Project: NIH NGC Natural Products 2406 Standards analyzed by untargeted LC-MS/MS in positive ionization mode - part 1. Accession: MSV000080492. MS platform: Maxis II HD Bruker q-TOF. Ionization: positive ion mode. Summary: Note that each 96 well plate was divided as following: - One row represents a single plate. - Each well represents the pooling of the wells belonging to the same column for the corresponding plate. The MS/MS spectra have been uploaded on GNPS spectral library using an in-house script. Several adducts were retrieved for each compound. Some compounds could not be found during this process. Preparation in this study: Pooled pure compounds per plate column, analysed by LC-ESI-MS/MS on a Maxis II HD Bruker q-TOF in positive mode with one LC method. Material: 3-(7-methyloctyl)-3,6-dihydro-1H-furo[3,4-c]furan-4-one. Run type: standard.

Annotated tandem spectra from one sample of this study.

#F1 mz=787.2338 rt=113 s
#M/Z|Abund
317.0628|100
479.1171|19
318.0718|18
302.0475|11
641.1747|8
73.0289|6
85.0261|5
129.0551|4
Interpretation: Ion formula C34H43O21+; adduct and structure open. (p = 1.00).
Peak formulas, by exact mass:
- 641.1747 C28H33O17+
- 479.1171 C22H23O12+
- 129.0551 C6H9O3+
- 73.0289 C3H5O2+
Structure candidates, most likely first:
- COc1cc(-c2oc3cc(OC4OC(COC5OC(C)C(O)C(O)C5O)C(O)C(O)C4O)cc(O)c3c(=O)c2OC2OC(CO)C(O)C(O)C2O)ccc1O as [M+H]+, p=0.12
- COc1cc(-c2oc3cc(OC4OC(CO)C(O)C(O)C4O)cc(O)c3c(=O)c2OC2OC(COC3OC(C)C(O)C(O)C3O)C(O)C(O)C2O)ccc1O as [M+H]+, p=0.08
- COc1ccc(-c2oc3cc(OC4OC(CO)C(O)C(O)C4O)cc(O)c3c(=O)c2OC2OC(COC3OC(C)C(O)C(O)C3O)C(O)C(O)C2O)cc1O as [M+H]+, p=0.07
- COc1cc(-c2[o+]c3cc(O)cc(OC4OC(CO)C(O)C(O)C4O)c3cc2OC2OC(COC3OC(C)C(O)C(O)C3O)C(O)C(O)C2O)cc(O)c1O as [M]+, p=0.07
- other, p=0.66

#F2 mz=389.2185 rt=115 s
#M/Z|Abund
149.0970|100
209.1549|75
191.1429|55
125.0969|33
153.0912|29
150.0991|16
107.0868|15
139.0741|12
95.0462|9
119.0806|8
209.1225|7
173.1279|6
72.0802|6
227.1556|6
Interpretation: C19H33O8+; most likely C19H32O8 as [M+H]+. No structure assigned. (p = 0.93).
Peak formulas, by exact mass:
- 209.1549 C13H21O2+
- 191.1429 C13H19O+
- 153.0912 C9H13O2+
- 149.0970 C10H13O+
- 139.0741 C8H11O2+
- 125.0969 C8H13O+
- 107.0868 C8H11+

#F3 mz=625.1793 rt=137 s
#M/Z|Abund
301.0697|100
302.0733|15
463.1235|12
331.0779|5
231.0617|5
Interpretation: Ion formula C28H33O16+; adduct and structure open. (p = 1.00).
Peak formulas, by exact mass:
- 463.1235 C22H23O11+
- 301.0697 C16H13O6+

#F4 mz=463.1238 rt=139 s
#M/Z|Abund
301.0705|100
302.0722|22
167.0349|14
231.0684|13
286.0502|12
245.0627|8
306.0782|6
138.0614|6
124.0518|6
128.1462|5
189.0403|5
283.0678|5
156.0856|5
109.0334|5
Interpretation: Ion formula C22H23O11+; adduct and structure open. (p = 0.99).
Peak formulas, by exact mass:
- 301.0705 C16H13O6+
- 283.0678 C9H15O10+
- 245.0627 C10H13O7+
- 231.0684 C6H15O9+
- 189.0403 C7H9O6+
- 167.0349 C8H7O4+

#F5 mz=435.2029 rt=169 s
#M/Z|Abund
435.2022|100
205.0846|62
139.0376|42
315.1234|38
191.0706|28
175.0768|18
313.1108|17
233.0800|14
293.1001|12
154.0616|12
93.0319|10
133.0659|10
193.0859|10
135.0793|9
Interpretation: C23H31O8+; most likely C23H30O8 as [M+H]+. No structure assigned. (p = 0.92).
Peak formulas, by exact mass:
- 435.2022 C23H31O8+ (precursor)
- 315.1234 C18H19O5+
- 293.1001 C15H17O6+
- 233.0800 C13H13O4+
- 205.0846 C12H13O3+
- 193.0859 C11H13O3+
- 191.0706 C11H11O3+
- 175.0768 C11H11O2+
- 139.0376 C7H7O3+
- 135.0793 C9H11O+
- 133.0659 C9H9O+
- 93.0319 C6H5O+
Structure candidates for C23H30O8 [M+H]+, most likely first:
- Asteltoxin B, CCC1OC2OC(C3OC3C=CC=Cc3oc(=O)cc(OC)c3C)C(O)C2(C)C1(C)O, p=0.18
- CCC1OC2OC3C(O)C(C=CC=Cc4oc(=O)cc(OC)c4C)OC3C2(C)C1(C)O, p=0.14
- CCC1OC2(C)C(O)C(C3OC3C=CC=Cc3oc(=O)cc(OC)c3C)OC1(C)C2O (in silico), p=0.03
- other, p=0.65

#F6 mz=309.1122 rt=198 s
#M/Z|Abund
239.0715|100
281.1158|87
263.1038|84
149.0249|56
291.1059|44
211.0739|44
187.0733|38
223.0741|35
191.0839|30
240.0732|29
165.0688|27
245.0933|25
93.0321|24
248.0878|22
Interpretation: Ion formula C19H17O4+; adduct and structure open. (p = 0.96).
Peak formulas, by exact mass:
- 281.1158 C18H17O3+ (CO lost)
- 263.1038 C18H15O2+ (CH2O2 lost)
- 245.0933 C18H13O+ (CH2O2 + H2O lost)
- 239.0715 C15H11O3+ (C4H6O lost)
- 223.0741 C15H11O2+ (C4H6O2 lost)
- 211.0739 C14H11O2+ (C5H6O2 lost)
- 191.0839 C15H11+
- 187.0733 C12H11O2+
- 165.0688 C13H9+
- 149.0249 C8H5O3+
- 93.0321 C6H5O+

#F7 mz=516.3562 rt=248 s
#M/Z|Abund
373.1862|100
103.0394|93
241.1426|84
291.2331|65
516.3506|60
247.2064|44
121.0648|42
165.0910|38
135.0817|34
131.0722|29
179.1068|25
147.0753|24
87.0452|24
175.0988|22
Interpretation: Ion formula C27H50NO8+; adduct and structure open. (p = 0.98).
Peak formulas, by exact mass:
- 516.3506 C27H50NO8+ (precursor)
- 373.1862 C18H29O8+
- 291.2331 C19H31O2+
- 247.2064 C17H27O+
- 241.1426 C13H21O4+
- 179.1068 C11H15O2+
- 165.0910 C10H13O2+
- 135.0817 C9H11O+
- 121.0648 C8H9O+
- 103.0394 C4H7O3+
- 87.0452 C4H7O2+

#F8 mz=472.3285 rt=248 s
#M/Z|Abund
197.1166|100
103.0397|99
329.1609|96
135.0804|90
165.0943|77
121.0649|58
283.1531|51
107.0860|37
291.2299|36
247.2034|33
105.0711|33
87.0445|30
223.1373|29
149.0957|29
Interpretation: Ion formula C25H46NO7+; adduct and structure open. (p = 0.96).
Peak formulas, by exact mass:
- 329.1609 C16H25O7+
- 291.2299 C19H31O2+
- 283.1531 C15H23O5+
- 247.2034 C17H27O+
- 197.1166 C11H17O3+
- 149.0957 C10H13O+
- 135.0804 C9H11O+
- 121.0649 C8H9O+
- 107.0860 C8H11+
- 105.0711 C8H9+
- 103.0397 C4H7O3+
- 87.0445 C4H7O2+
